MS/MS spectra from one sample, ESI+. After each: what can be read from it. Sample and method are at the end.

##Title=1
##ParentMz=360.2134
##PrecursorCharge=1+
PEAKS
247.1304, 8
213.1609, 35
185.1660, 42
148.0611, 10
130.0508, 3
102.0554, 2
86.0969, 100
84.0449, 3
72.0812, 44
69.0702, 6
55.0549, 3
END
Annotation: Ion C16H30N3O6+, likely [M+H]+ of C16H29N3O6; structure open. Likely class: Polypeptides. Estimated probability 1.00. Elutes at 3.0 min.
Peak formulas, by exact mass: 247.1304: C10H19N2O5+ (C6H11NO lost); 213.1609: C11H21N2O2+ (C5H9NO4 lost); 185.1660: C10H21N2O+ (C6H9NO5 lost); 148.0611: C5H10NO4+; 86.0969: C5H12N+; 72.0812: C4H10N+; 69.0702: C5H9+
Structure candidates for C16H29N3O6 [M+H]+, most likely first: Ile-Val-Glu, CCC(C)C(N)C(=O)NC(C(=O)NC(CCC(=O)O)C(=O)O)C(C)C (0.48); Leu-Val-Glu, CC(C)CC(N)C(=O)NC(C(=O)NC(CCC(=O)O)C(=O)O)C(C)C (0.06); Val-Ile-Glu, CCC(C)C(NC(=O)C(N)C(C)C)C(=O)NC(CCC(=O)O)C(=O)O (0.04); not listed (0.42)

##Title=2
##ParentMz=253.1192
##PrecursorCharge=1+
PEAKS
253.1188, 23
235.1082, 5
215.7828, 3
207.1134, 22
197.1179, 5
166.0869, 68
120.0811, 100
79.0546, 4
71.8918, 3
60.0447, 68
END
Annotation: Ser-phe, NC(CO)C(=O)NC(Cc1ccccc1)C(=O)O or a close isomer (C12H16N2O4, [M+H]+). Likely class: Carboxylic acids and derivatives. Estimated probability 1.00. Elutes at 3.0 min.
Peak formulas, by exact mass: 253.1188: C12H17N2O4+ (precursor); 235.1082: C12H15N2O3+ (H2O lost); 207.1134: C11H15N2O2+ (CH2O2 lost); 197.1179: C11H17O3+ (CN2O lost); 166.0869: C9H12NO2+ (C3H5NO2 lost); 120.0811: C8H10N+ (C4H7NO4 lost); 60.0447: C2H6NO+ (C10H11NO3 lost)
Structure candidates for C12H16N2O4 [M+H]+, most likely first: Ser-phe, NC(CO)C(=O)NC(Cc1ccccc1)C(=O)O (1.00); not listed (0.00)

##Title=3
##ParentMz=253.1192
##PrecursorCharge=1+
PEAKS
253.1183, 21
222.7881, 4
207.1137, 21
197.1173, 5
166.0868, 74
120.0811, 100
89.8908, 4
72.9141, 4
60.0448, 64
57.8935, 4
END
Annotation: Ser-phe, NC(CO)C(=O)NC(Cc1ccccc1)C(=O)O or a close isomer (C12H16N2O4, [M+H]+). Likely class: Carboxylic acids and derivatives. Estimated probability 1.00. Elutes at 3.1 min.
Peak formulas, by exact mass: 253.1183: C12H17N2O4+ (precursor); 207.1137: C11H15N2O2+ (CH2O2 lost); 197.1173: C11H17O3+ (CN2O lost); 166.0868: C9H12NO2+ (C3H5NO2 lost); 120.0811: C8H10N+ (C4H7NO4 lost); 60.0448: C2H6NO+ (C10H11NO3 lost)
Structure candidates for C12H16N2O4 [M+H]+, most likely first: Ser-phe, NC(CO)C(=O)NC(Cc1ccccc1)C(=O)O (1.00); not listed (0.00)

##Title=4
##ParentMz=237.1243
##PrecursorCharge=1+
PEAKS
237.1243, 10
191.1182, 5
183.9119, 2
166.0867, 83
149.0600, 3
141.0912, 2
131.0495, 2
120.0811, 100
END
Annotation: Ion C12H17N2O3+, likely [M+H]+ of C12H16N2O3; structure open. Estimated probability 1.00. Elutes at 3.2 min.
Peak formulas, by exact mass: 237.1243: C12H17N2O3+ (precursor); 191.1182: C11H15N2O+ (CH2O2 lost); 166.0867: C9H12NO2+ (C3H5NO lost); 120.0811: C8H10N+ (C4H7NO3 lost)
Structure candidates for C12H16N2O3 [M+H]+, most likely first: Ala-phe, CC(N)C(=O)NC(Cc1ccccc1)C(=O)O (0.31); not listed (0.69)

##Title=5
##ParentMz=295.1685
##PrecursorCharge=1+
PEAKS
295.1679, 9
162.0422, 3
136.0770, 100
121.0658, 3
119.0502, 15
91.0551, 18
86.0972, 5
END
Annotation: H-Tyr-Leu-OH, CC(C)CC(NC(=O)C(N)Cc1ccc(O)cc1)C(=O)O or a close isomer (C15H22N2O4, [M+H]+). Likely class: Carboxylic acids and derivatives. Estimated probability 0.94. Elutes at 3.6 min.
Peak formulas, by exact mass: 295.1679: C15H23N2O4+ (precursor); 136.0770: C8H10NO+ (C7H13NO3 lost); 119.0502: C8H7O+ (C7H16N2O3 lost); 91.0551: C7H7+; 86.0972: C5H12N+
Structure candidates for C15H22N2O4 [M+H]+, most likely first: H-Tyr-Leu-OH, CC(C)CC(NC(=O)C(N)Cc1ccc(O)cc1)C(=O)O (0.40); H-Tyr-Ile-OH, CCC(C)C(NC(=O)C(N)Cc1ccc(O)cc1)C(=O)O (0.09); not listed (0.51)

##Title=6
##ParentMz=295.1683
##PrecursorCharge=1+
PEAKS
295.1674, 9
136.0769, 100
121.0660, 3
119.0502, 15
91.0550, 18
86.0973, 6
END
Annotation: H-Tyr-Leu-OH, CC(C)CC(NC(=O)C(N)Cc1ccc(O)cc1)C(=O)O or a close isomer (C15H22N2O4, [M+H]+). Estimated probability 0.95. Elutes at 3.6 min.
Peak formulas, by exact mass: 295.1674: C15H23N2O4+ (precursor); 136.0769: C8H10NO+ (C7H13NO3 lost); 119.0502: C8H7O+ (C7H16N2O3 lost); 91.0550: C7H7+; 86.0973: C5H12N+
Structure candidates for C15H22N2O4 [M+H]+, most likely first: H-Tyr-Leu-OH, CC(C)CC(NC(=O)C(N)Cc1ccc(O)cc1)C(=O)O (0.40); H-Tyr-Ile-OH, CCC(C)C(NC(=O)C(N)Cc1ccc(O)cc1)C(=O)O (0.09); not listed (0.51)

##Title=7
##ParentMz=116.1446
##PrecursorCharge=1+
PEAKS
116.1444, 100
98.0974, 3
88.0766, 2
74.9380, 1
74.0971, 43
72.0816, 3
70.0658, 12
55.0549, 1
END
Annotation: Ion C7H18N+, likely [M+H]+ of C7H17N; structure open. Likely class: Organonitrogen compounds. Estimated probability 0.91. Elutes at 3.6 min.
Peak formulas, by exact mass: 116.1444: C7H18N+ (precursor); 74.0971: C4H12N+ (C3H6 lost); 72.0816: C4H10N+ (C3H8 lost)

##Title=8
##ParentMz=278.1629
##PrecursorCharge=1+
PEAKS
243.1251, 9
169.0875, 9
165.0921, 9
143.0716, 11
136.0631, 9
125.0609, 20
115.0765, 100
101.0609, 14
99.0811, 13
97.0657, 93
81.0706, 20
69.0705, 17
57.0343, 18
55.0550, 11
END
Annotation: Ion C12H24NO6+, likely [M+NH4]+ of C12H20O6; structure open. Estimated probability 0.97. Elutes at 4.1 min.
Peak formulas, by exact mass: 243.1251: C12H19O5+ (H2O + NH3 lost); 169.0875: C9H13O3+ (C3H11NO3 lost); 165.0921: C10H13O2+ (C2H11NO4 lost); 143.0716: C7H11O3+ (C5H13NO3 lost); 125.0609: C7H9O2+ (C5H15NO4 lost); 115.0765: C6H11O2+ (C6H13NO4 lost); 101.0609: C5H9O2+ (C7H15NO4 lost); 99.0811: C6H11O+ (C6H13NO5 lost); 97.0657: C6H9O+ (C6H15NO5 lost); 81.0706: C6H9+ (C6H15NO6 lost); 69.0705: C5H9+; 57.0343: C3H5O+; 55.0550: C4H7+

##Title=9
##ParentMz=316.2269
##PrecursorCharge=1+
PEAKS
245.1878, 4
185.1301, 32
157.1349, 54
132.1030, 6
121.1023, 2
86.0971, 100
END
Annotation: Ion C15H30N3O4+, likely [M+H]+ of C15H29N3O4; structure open. Estimated probability 0.96. Elutes at 4.2 min.
Peak formulas, by exact mass: 185.1301: C9H17N2O2+ (C6H13NO2 lost); 157.1349: C8H17N2O+ (C7H13NO3 lost); 132.1030: C6H14NO2+ (C9H16N2O2 lost); 86.0971: C5H12N+

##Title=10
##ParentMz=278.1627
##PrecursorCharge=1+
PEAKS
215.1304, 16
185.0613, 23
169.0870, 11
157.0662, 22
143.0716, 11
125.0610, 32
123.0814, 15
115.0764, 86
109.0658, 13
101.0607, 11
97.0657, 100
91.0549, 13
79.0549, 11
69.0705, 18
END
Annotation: Ion C12H24NO6+, likely [M+NH4]+ of C12H20O6; structure open. Estimated probability 0.96. Elutes at 4.4 min.
Peak formulas, by exact mass: 215.1304: C11H19O4+ (CH5NO2 lost); 169.0870: C9H13O3+ (C3H11NO3 lost); 143.0716: C7H11O3+ (C5H13NO3 lost); 125.0610: C7H9O2+ (C5H15NO4 lost); 123.0814: C8H11O+ (C4H13NO5 lost); 115.0764: C6H11O2+ (C6H13NO4 lost); 109.0658: C7H9O+ (C5H15NO5 lost); 101.0607: C5H9O2+ (C7H15NO4 lost); 97.0657: C6H9O+ (C6H15NO5 lost); 91.0549: C7H7+ (C5H17NO6 lost); 79.0549: C6H7+ (C6H17NO6 lost); 69.0705: C5H9+

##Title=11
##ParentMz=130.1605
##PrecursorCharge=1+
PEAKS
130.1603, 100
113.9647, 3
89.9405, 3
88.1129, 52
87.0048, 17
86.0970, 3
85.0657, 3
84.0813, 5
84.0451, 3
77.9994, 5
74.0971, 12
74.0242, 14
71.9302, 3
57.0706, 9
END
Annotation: Ion formula C8H20N+; adduct and structure open. Likely class: Organonitrogen compounds. Estimated probability 1.00. Elutes at 4.5 min.
Peak formulas, by exact mass: 130.1603: C8H20N+ (precursor); 88.1129: C5H14N+ (C3H6 lost); 86.0970: C5H12N+ (C3H8 lost); 74.0971: C4H12N+ (C4H8 lost); 57.0706: C4H9+ (C4H11N lost)

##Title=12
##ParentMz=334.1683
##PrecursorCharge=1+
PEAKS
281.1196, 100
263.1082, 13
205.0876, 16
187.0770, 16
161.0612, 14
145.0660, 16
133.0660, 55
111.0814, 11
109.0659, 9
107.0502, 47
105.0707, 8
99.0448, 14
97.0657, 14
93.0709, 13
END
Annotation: Ion C18H24NO5+, likely [M+NH4]+ of C18H20O5; structure open. Estimated probability 0.95. Elutes at 4.5 min.
Peak formulas, by exact mass: 281.1196: C18H17O3+ (2 H2O + NH3 lost); 263.1082: C18H15O2+ (H9NO3 lost); 205.0876: C12H13O3+ (C6H11NO2 lost); 187.0770: C12H11O2+ (C6H13NO3 lost); 161.0612: C10H9O2+ (C8H15NO3 lost); 145.0660: C10H9O+ (C8H15NO4 lost); 133.0660: C9H9O+; 111.0814: C7H11O+; 109.0659: C7H9O+; 107.0502: C7H7O+; 105.0707: C8H9+; 99.0448: C5H7O2+; 97.0657: C6H9O+; 93.0709: C7H9+

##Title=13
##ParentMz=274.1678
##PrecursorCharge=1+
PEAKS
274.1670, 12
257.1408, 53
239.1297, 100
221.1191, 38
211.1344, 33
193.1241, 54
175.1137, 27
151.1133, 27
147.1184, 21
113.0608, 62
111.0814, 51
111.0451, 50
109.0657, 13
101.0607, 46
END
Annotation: Ion C13H24NO5+, likely [M+NH4]+ of C13H20O5; structure open. Estimated probability 0.99. Elutes at 4.6 min.
Peak formulas, by exact mass: 274.1670: C13H24NO5+ (precursor); 257.1408: C13H21O5+ (NH3 lost); 239.1297: C13H19O4+ (H2O + NH3 lost); 221.1191: C13H17O3+ (2 H2O + NH3 lost); 211.1344: C12H19O3+ (CH5NO2 lost); 193.1241: C12H17O2+ (CH7NO3 lost); 175.1137: C12H15O+ (CH9NO4 lost); 151.1133: C10H15O+ (C3H9NO4 lost); 147.1184: C11H15+ (C2H9NO5 lost); 113.0608: C6H9O2+ (C7H15NO3 lost); 111.0814: C7H11O+ (C6H13NO4 lost); 111.0451: C6H7O2+ (C7H17NO3 lost); 109.0657: C7H9O+ (C6H15NO4 lost); 101.0607: C5H9O2+ (C8H15NO3 lost)
Structure candidates for C13H20O5 [M+NH4]+, most likely first: CC1CC(C)(C2OC(=O)C(C)C(O)C2C)OC1=O (0.37); CC(=O)C1(C)CC2(O)CC(C)(C(C)=O)OC2(C)O1 (0.08); not listed (0.55)

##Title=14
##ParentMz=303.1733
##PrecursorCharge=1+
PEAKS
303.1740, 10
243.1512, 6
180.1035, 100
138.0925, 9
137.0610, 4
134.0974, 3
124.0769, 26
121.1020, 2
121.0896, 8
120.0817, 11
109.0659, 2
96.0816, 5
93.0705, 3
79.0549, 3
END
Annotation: Ion formula C17H23N2O3+; adduct and structure open. Estimated probability 0.99. Elutes at 4.7 min.
Peak formulas, by exact mass: 303.1740: C17H23N2O3+ (precursor); 243.1512: C15H19N2O+ (C2H4O2 lost); 180.1035: C10H14NO2+ (C7H9NO lost); 138.0925: C8H12NO+ (C9H11NO2 lost); 124.0769: C7H10NO+ (C10H13NO2 lost); 120.0817: C8H10N+ (C9H13NO3 lost); 96.0816: C6H10N+

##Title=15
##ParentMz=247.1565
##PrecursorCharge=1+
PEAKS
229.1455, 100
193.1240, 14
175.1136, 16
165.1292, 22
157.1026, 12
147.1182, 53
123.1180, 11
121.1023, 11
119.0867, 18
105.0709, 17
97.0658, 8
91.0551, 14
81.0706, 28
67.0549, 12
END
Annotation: Ion formula C12H23O5+; adduct and structure open. Another ion of the same compound would help confirm this. Estimated probability 0.98. Elutes at 4.7 min.
Peak formulas, by exact mass: 229.1455: C12H21O4+ (H2O lost); 193.1240: C12H17O2+ (3 H2O lost); 175.1136: C12H15O+ (H8O4 lost); 165.1292: C11H17O+ (CH6O4 lost); 157.1026: C12H13+ (H10O5 lost); 147.1182: C11H15+ (CH8O5 lost); 123.1180: C9H15+ (C3H8O5 lost); 121.1023: C9H13+ (C3H10O5 lost); 119.0867: C9H11+ (C3H12O5 lost); 105.0709: C8H9+ (C4H14O5 lost); 97.0658: C6H9O+ (C6H14O4 lost); 91.0551: C7H7+ (C5H16O5 lost); 81.0706: C6H9+ (C6H14O5 lost); 67.0549: C5H7+ (C7H16O5 lost)

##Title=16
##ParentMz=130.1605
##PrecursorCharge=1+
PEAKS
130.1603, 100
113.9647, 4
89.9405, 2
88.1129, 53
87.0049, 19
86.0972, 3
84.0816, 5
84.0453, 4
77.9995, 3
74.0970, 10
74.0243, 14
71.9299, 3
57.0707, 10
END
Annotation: Ion formula C8H20N+; adduct and structure open. Estimated probability 1.00. Elutes at 4.8 min.
Peak formulas, by exact mass: 130.1603: C8H20N+ (precursor); 88.1129: C5H14N+ (C3H6 lost); 86.0972: C5H12N+ (C3H8 lost); 74.0970: C4H12N+ (C4H8 lost); 57.0707: C4H9+ (C4H11N lost)

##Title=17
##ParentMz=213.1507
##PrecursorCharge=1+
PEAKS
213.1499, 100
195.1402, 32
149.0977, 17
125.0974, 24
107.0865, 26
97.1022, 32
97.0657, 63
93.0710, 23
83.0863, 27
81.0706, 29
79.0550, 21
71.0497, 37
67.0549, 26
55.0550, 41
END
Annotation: Ion formula C12H21O3+; adduct and structure open. Estimated probability 1.00. Elutes at 4.8 min.
Peak formulas, by exact mass: 213.1499: C12H21O3+ (precursor); 195.1402: C12H19O2+ (H2O lost); 149.0977: C10H13O+ (C2H8O2 lost); 125.0974: C8H13O+ (C4H8O2 lost); 107.0865: C8H11+ (C4H10O3 lost); 97.1022: C7H13+ (C5H8O3 lost); 97.0657: C6H9O+ (C6H12O2 lost); 93.0710: C7H9+ (C5H12O3 lost); 83.0863: C6H11+ (C6H10O3 lost); 81.0706: C6H9+ (C6H12O3 lost); 79.0550: C6H7+ (C6H14O3 lost); 71.0497: C4H7O+ (C8H14O2 lost); 67.0549: C5H7+ (C7H14O3 lost); 55.0550: C4H7+ (C8H14O3 lost)

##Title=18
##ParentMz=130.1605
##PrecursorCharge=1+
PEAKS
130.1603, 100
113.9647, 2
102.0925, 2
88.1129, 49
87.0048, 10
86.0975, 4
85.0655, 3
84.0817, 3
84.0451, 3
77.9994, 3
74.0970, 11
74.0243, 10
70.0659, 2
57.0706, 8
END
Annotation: Ion formula C8H20N+; adduct and structure open. Likely class: Organonitrogen compounds. Estimated probability 1.00. Elutes at 4.9 min.
Peak formulas, by exact mass: 130.1603: C8H20N+ (precursor); 88.1129: C5H14N+ (C3H6 lost); 86.0975: C5H12N+ (C3H8 lost); 74.0970: C4H12N+ (C4H8 lost); 57.0706: C4H9+ (C4H11N lost)

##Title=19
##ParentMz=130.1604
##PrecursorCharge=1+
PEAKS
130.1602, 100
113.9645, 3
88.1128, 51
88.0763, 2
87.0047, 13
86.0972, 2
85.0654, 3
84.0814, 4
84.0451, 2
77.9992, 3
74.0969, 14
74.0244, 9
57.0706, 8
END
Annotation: Ion formula C8H20N+; adduct and structure open. Estimated probability 1.00. Elutes at 5.2 min.
Peak formulas, by exact mass: 130.1602: C8H20N+ (precursor); 88.1128: C5H14N+ (C3H6 lost); 74.0969: C4H12N+ (C4H8 lost); 57.0706: C4H9+ (C4H11N lost)

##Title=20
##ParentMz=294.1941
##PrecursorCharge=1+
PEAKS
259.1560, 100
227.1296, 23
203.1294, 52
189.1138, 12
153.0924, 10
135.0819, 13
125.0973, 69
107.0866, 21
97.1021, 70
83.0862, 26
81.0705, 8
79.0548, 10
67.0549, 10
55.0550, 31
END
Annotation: Ion C13H28NO6+, likely [M+NH4]+ of C13H24O6; structure open. Estimated probability 1.00. Elutes at 5.3 min.
Peak formulas, by exact mass: 259.1560: C13H23O5+ (H2O + NH3 lost); 227.1296: C12H19O4+ (CH9NO2 lost); 203.1294: C10H19O4+ (C3H9NO2 lost); 189.1138: C9H17O4+ (C4H11NO2 lost); 153.0924: C9H13O2+ (C4H15NO4 lost); 135.0819: C9H11O+ (C4H17NO5 lost); 125.0973: C8H13O+ (C5H15NO5 lost); 107.0866: C8H11+ (C5H17NO6 lost); 97.1021: C7H13+ (C6H15NO6 lost); 83.0862: C6H11+; 81.0705: C6H9+; 79.0548: C6H7+; 67.0549: C5H7+; 55.0550: C4H7+
Structure candidates for C13H24O6 [M+NH4]+, most likely first: 9-O-(2,3-dihydroxypropyl) 1-O-methyl nonanedioate, COC(=O)CCCCCCCC(=O)OCC(O)CO (in silico) (0.09); COC(=O)CCCCCCCC(=O)OC(CO)CO (in silico) (0.03); not listed (0.88)

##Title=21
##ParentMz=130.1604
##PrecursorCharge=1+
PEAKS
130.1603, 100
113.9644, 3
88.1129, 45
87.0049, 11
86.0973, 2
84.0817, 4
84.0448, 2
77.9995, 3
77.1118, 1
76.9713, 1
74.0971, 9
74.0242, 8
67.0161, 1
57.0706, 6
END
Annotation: Ion formula C8H20N+; adduct and structure open. Likely class: Organonitrogen compounds. Estimated probability 1.00. Elutes at 5.5 min.
Peak formulas, by exact mass: 130.1603: C8H20N+ (precursor); 88.1129: C5H14N+ (C3H6 lost); 74.0971: C4H12N+ (C4H8 lost); 57.0706: C4H9+ (C4H11N lost)

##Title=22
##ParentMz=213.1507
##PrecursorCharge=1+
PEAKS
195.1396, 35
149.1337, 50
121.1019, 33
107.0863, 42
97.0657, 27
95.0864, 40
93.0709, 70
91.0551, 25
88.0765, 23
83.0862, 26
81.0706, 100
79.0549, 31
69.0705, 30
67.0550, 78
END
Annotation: Ion formula C12H21O3+; adduct and structure open. Estimated probability 1.00. Elutes at 5.7 min.
Peak formulas, by exact mass: 195.1396: C12H19O2+ (H2O lost); 149.1337: C11H17+ (CH2O2 + H2O lost); 121.1019: C9H13+ (C3H8O3 lost); 107.0863: C8H11+ (C4H10O3 lost); 97.0657: C6H9O+ (C6H12O2 lost); 95.0864: C7H11+ (C5H10O3 lost); 93.0709: C7H9+ (C5H12O3 lost); 91.0551: C7H7+ (C5H14O3 lost); 83.0862: C6H11+ (C6H10O3 lost); 81.0706: C6H9+ (C6H12O3 lost); 79.0549: C6H7+ (C6H14O3 lost); 69.0705: C5H9+ (C7H12O3 lost); 67.0550: C5H7+ (C7H14O3 lost)
Structure candidates for C12H22O4 [M+H-H2O]+, most likely first: Dodecanedioic acid, O=C(O)CCCCCCCCCCC(=O)O (0.13); not listed (0.87)

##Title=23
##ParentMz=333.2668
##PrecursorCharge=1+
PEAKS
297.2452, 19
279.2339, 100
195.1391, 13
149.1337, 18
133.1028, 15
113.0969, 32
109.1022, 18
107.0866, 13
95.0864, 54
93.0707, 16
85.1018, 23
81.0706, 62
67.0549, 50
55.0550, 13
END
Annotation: Ion C18H37O5+, likely [M+H]+ of C18H36O5; structure open. Likely class: Fatty Acyls. Estimated probability 0.99. Elutes at 5.7 min.
Peak formulas, by exact mass: 297.2452: C18H33O3+ (2 H2O lost); 279.2339: C18H31O2+ (3 H2O lost); 149.1337: C11H17+ (C7H20O5 lost); 133.1028: C10H13+; 113.0969: C7H13O+; 109.1022: C8H13+; 107.0866: C8H11+; 95.0864: C7H11+; 93.0707: C7H9+; 85.1018: C6H13+; 81.0706: C6H9+; 67.0549: C5H7+; 55.0550: C4H7+
Structure candidates for C18H36O5 [M+H]+, most likely first: CCCCCC(O)C(O)CC(O)CCCCCCCCC(=O)O (in silico) (0.05); 9,10,13-trihydroxystearic acid, CCCCCC(O)CCC(O)C(O)CCCCCCCC(=O)O (0.04); 9,12,13-trihydroxyoctadecanoic acid, CCCCCC(O)C(O)CCC(O)CCCCCCCC(=O)O (in silico) (0.03); not listed (0.88)

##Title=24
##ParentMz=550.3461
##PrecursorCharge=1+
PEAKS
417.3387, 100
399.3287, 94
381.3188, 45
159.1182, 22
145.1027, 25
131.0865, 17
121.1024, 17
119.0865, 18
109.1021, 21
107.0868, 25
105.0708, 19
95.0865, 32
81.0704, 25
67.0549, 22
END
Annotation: 5b-Cyprinol sulfate, CC(CCCC(CO)COS(=O)(=O)O)C1CCC2C3C(O)CC4CC(O)CCC4(C)C3CC(O)C12C or a close isomer (C27H48O8S, [M+NH4]+). Likely class: Steroids and steroid derivatives. Estimated probability 0.90. Elutes at 5.8 min.
Peak formulas, by exact mass: 417.3387: C24H49O3S+ (C3H3NO5 lost); 399.3287: C24H47O2S+ (C3H5NO6 lost); 381.3188: C24H45OS+ (C3H7NO7 lost); 159.1182: C12H15+; 145.1027: C11H13+; 131.0865: C10H11+; 121.1024: C9H13+; 119.0865: C9H11+; 109.1021: C8H13+; 107.0868: C8H11+; 105.0708: C8H9+; 95.0865: C7H11+; 81.0704: C6H9+; 67.0549: C5H7+
Structure candidates for C27H48O8S [M+NH4]+, most likely first: 5b-Cyprinol sulfate, CC(CCCC(CO)COS(=O)(=O)O)C1CCC2C3C(O)CC4CC(O)CCC4(C)C3CC(O)C12C (0.36); CC(CCCC(C)(O)COS(=O)(=O)O)C1CCC2C3C(O)CC4CC(O)CCC4(C)C3CC(O)C12C (0.08); CC(COS(=O)(=O)O)C(O)CCC(C)C1CCC2C3C(O)CC4CC(O)CCC4(C)C3CC(O)C12C (0.04); not listed (0.52)

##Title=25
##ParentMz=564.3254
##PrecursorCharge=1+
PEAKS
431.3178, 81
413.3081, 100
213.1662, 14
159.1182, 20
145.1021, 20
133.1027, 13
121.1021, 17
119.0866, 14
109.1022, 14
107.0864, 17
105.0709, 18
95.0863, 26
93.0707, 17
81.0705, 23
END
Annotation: Ion C27H50NO9S+, likely [M+NH4]+ of C27H46O9S; structure open. Likely class: Steroids and steroid derivatives. Estimated probability 0.96. Elutes at 5.8 min.
Peak formulas, by exact mass: 431.3178: C24H47O4S+ (C3H3NO5 lost); 413.3081: C24H45O3S+ (C3H5NO6 lost); 159.1182: C12H15+; 145.1021: C11H13+; 133.1027: C10H13+; 121.1021: C9H13+; 119.0866: C9H11+; 109.1022: C8H13+; 107.0864: C8H11+; 105.0709: C8H9+; 95.0863: C7H11+; 93.0707: C7H9+; 81.0705: C6H9+

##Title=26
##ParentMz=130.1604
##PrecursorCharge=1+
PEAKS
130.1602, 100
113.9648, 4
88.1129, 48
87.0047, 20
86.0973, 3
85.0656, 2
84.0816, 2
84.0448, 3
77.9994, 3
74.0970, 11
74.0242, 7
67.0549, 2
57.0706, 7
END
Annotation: Ion formula C8H20N+; adduct and structure open. Likely class: Organonitrogen compounds. Estimated probability 1.00. Elutes at 5.9 min.
Peak formulas, by exact mass: 130.1602: C8H20N+ (precursor); 88.1129: C5H14N+ (C3H6 lost); 86.0973: C5H12N+ (C3H8 lost); 74.0970: C4H12N+ (C4H8 lost); 57.0706: C4H9+ (C4H11N lost)

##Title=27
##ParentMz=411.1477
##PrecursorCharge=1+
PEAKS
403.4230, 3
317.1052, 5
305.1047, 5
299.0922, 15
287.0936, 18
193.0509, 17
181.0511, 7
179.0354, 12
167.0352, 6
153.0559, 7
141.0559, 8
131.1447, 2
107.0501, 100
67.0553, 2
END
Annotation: Ion C23H23O7+, likely [M+H]+ of C23H22O7; structure open. Estimated probability 0.98. Elutes at 6.1 min.
Peak formulas, by exact mass: 317.1052: C17H17O6+ (C6H6O lost); 305.1047: C16H17O6+ (C7H6O lost); 299.0922: C17H15O5+ (C6H8O2 lost); 287.0936: C16H15O5+ (C7H8O2 lost); 193.0509: C10H9O4+; 181.0511: C9H9O4+; 179.0354: C9H7O4+; 167.0352: C8H7O4+; 153.0559: C8H9O3+; 141.0559: C7H9O3+; 107.0501: C7H7O+

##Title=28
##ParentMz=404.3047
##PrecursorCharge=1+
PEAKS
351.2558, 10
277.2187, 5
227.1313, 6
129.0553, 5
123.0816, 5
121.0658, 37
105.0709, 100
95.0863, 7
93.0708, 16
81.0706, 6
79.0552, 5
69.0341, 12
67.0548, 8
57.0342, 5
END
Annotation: Ion C21H42NO6+, likely [M+NH4]+ of C21H38O6; structure open. Estimated probability 0.90. Elutes at 6.3 min.
Peak formulas, by exact mass: 351.2558: C21H35O4+ (2 H2O + NH3 lost); 277.2187: C18H29O2+ (C3H13NO4 lost); 129.0553: C6H9O3+; 123.0816: C8H11O+; 121.0658: C8H9O+; 105.0709: C8H9+; 95.0863: C7H11+; 93.0708: C7H9+; 81.0706: C6H9+; 79.0552: C6H7+; 69.0341: C4H5O+; 67.0548: C5H7+; 57.0342: C3H5O+

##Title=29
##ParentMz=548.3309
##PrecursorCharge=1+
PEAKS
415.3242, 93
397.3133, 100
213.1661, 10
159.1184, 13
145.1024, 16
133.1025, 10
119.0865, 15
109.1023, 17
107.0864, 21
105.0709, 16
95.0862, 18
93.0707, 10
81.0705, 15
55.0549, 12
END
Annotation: Ion C27H50NO8S+, likely [M+NH4]+ of C27H46O8S; structure open. Estimated probability 0.97. Elutes at 6.6 min.
Peak formulas, by exact mass: 415.3242: C24H47O3S+ (C3H3NO5 lost); 397.3133: C24H45O2S+ (C3H5NO6 lost); 159.1184: C12H15+; 145.1024: C11H13+; 133.1025: C10H13+; 119.0865: C9H11+; 109.1023: C8H13+; 107.0864: C8H11+; 105.0709: C8H9+; 95.0862: C7H11+; 93.0707: C7H9+; 81.0705: C6H9+; 55.0549: C4H7+

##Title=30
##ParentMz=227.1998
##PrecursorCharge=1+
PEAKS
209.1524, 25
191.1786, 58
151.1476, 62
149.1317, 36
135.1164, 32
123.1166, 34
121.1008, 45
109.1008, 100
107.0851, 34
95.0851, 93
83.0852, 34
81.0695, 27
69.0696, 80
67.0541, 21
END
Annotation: Ion C14H27O2+, likely [M+H]+ of C14H26O2; structure open. Estimated probability 0.94. Elutes at 6.8 min.
Peak formulas, by exact mass: 191.1786: C14H23+ (2 H2O lost); 151.1476: C11H19+ (C3H8O2 lost); 149.1317: C11H17+ (C3H10O2 lost); 123.1166: C9H15+ (C5H12O2 lost); 121.1008: C9H13+ (C5H14O2 lost); 109.1008: C8H13+ (C6H14O2 lost); 107.0851: C8H11+ (C6H16O2 lost); 95.0851: C7H11+ (C7H16O2 lost); 83.0852: C6H11+ (C8H16O2 lost); 81.0695: C6H9+ (C8H18O2 lost); 69.0696: C5H9+ (C9H18O2 lost); 67.0541: C5H7+ (C9H20O2 lost)

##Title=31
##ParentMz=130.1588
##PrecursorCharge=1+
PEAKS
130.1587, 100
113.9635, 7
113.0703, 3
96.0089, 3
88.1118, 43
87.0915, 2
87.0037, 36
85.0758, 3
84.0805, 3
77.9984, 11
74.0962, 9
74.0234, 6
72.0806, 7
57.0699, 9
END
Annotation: Ion formula C8H20N+; adduct and structure open. Likely class: Organonitrogen compounds. Estimated probability 0.96. Elutes at 6.9 min.
Peak formulas, by exact mass: 130.1587: C8H20N+ (precursor); 88.1118: C5H14N+ (C3H6 lost); 74.0962: C4H12N+ (C4H8 lost); 72.0806: C4H10N+ (C4H10 lost); 57.0699: C4H9+ (C4H11N lost)

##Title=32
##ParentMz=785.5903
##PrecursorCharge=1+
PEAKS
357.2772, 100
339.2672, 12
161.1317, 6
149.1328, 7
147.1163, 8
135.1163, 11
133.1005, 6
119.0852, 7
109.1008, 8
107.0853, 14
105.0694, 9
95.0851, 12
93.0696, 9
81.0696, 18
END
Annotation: Ion formula C48H81O8+; adduct and structure open. Estimated probability 1.00. Elutes at 7.0 min.
Peak formulas, by exact mass: 357.2772: C24H37O2+; 339.2672: C24H35O+; 161.1317: C12H17+; 149.1328: C11H17+; 147.1163: C11H15+; 135.1163: C10H15+; 133.1005: C10H13+; 119.0852: C9H11+; 109.1008: C8H13+; 107.0853: C8H11+; 105.0694: C8H9+; 95.0851: C7H11+; 93.0696: C7H9+; 81.0696: C6H9+
Structure candidates for C24H40O4 [2M+H]+, most likely first: Deoxycholic acid, CC(CCC(=O)O)C1CCC2C3CCC4CC(O)CCC4(C)C3CC(O)C12C (0.30); ChenoDeoxyCholic acid, CC(CCC(=O)O)C1CCC2C3C(O)CC4CC(O)CCC4(C)C3CCC12C (0.04); not listed (0.66)

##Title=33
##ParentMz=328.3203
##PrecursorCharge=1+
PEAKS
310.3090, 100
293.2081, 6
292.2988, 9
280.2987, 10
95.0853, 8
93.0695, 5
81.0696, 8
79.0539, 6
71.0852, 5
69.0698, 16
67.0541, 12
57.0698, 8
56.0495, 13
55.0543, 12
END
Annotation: Ion C20H42NO2+, likely [M+H]+ of C20H41NO2; structure open. Likely class: Organooxygen compounds. Estimated probability 0.97. Elutes at 7.1 min.
Peak formulas, by exact mass: 310.3090: C20H40NO+ (H2O lost); 292.2988: C20H38N+ (2 H2O lost); 280.2987: C19H38N+ (CH4O2 lost); 95.0853: C7H11+; 93.0695: C7H9+; 81.0696: C6H9+; 79.0539: C6H7+; 71.0852: C5H11+; 69.0698: C5H9+; 67.0541: C5H7+; 57.0698: C4H9+; 56.0495: C3H6N+; 55.0543: C4H7+

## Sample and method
Species: Mus musculus
Instrument: Q Exactive
Study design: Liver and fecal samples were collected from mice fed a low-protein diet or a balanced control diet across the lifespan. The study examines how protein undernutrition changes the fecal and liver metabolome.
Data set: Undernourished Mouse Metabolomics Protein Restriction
